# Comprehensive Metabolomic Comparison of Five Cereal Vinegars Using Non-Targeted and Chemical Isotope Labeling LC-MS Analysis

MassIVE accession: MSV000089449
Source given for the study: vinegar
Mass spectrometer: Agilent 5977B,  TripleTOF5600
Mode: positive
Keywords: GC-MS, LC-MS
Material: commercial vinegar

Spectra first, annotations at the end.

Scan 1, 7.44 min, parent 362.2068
70.068 17
71.072 5
72.083 14
103.056 7
116.072 30
118.071 3
120.080 100 C8H10N+
201.103 3
207.106 4
214.092 13
215.126 4
216.079 4
219.149 49 C13H19N2O+
230.077 3
247.133 6 C15H19O3+
247.146 7 C14H19N2O2+
298.124 7
Scan 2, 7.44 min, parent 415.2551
70.067 10
72.083 64
116.071 30 C5H10NO2+
128.102 5
128.109 5
146.061 11 C9H8NO+
155.113 6
172.035 15 C5H6N3O4+
173.127 37
183.110 93 C4H15N4O4+
190.051 12 C10H8NO3+
201.122 23
215.141 33
237.154 12
254.185 9 C13H24N3O2+
282.180 100 C14H24N3O3+
300.194 5
334.087 9
Scan 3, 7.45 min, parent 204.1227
57.059 4
69.071 26
86.098 100 C5H12N+
90.057 4
102.053 5
158.117 50 C8H16NO2+ (CH2O2 lost)
Scan 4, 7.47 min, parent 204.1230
57.060 4
69.071 29 C5H9+
86.098 100 C5H12N+
158.117 45 C8H16NO2+ (CH2O2 lost)
Scan 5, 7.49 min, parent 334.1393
70.067 9
84.045 12 C4H6NO+
93.071 5 C7H9+
103.054 11 C8H7+
116.072 11 C5H10NO2+
120.080 100 C8H10N+
149.062 6
166.093 5
170.046 18 C7H8NO4+
177.075 6 C7H13O5+
186.090 19 C12H12NO+
191.122 8
223.112 8
231.113 37 C13H15N2O2+
242.077 4 C9H12N3O5+ (C7H8 lost)
259.112 5
260.084 5
262.086 5
Scan 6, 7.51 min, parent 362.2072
55.055 4
70.065 13 C4H8N+
72.082 16
103.056 4
116.070 27 C5H10NO2+
120.081 100 C8H10N+
219.148 46 C13H19N2O+
247.131 9
247.145 5 C14H19N2O2+
362.203 4 C19H28N3O4+ (precursor)
Scan 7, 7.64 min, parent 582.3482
70.067 9
169.133 36 C9H17N2O+
197.127 33
215.138 9
231.169 9
328.222 100 C16H30N3O4+
528.130 4
564.132 3
Scan 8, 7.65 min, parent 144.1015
56.968 14
59.995 4
70.066 100 C4H8N+ (C3H6O2 lost)
77.037 25
102.045 5
108.022 10

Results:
1 (362.2068): C19H28N3O4+; most likely C19H27N3O4 as [M+H]+. No structure assigned.
Chance of each structure for C19H27N3O4 [M+H]+: 59% Phe-Val-Pro, CC(C)C(NC(=O)C(N)Cc1ccccc1)C(=O)N1CCCC1C(=O)O; 41% other
2 (415.2551): C19H35N4O6+; most likely C19H34N4O6 as [M+H]+. No structure assigned.
Chance of each structure for C19H34N4O6 [M+H]+: 10% CC(C)C(N)C(=O)NC(C(=O)NC(C(=O)N1CCCC1C(=O)O)C(C)C)C(C)O (in silico); 90% other
3 (204.1227): Ion formula C9H18NO4+; adduct and structure open. Class: Carboxylic acids and derivatives. Estimated probability 1.00.
4 (204.1230): Ion formula C9H18NO4+; adduct and structure open.
5 (334.1393): Ion formula C16H20N3O5+; adduct and structure open. Estimated probability 0.99.
6 (362.2072): C19H28N3O4+; most likely C19H27N3O4 as [M+H]+. No structure assigned. Class: Carboxylic acids and derivatives. Estimated probability 0.98.
Chance of each structure for C19H27N3O4 [M+H]+: 60% Phe-Val-Pro, CC(C)C(NC(=O)C(N)Cc1ccccc1)C(=O)N1CCCC1C(=O)O; 40% other
7 (582.3482): C28H48N5O8+; most likely C28H47N5O8 as [M+H]+. No structure assigned.
8 (144.1015): Ion formula C7H14NO2+; adduct and structure open.
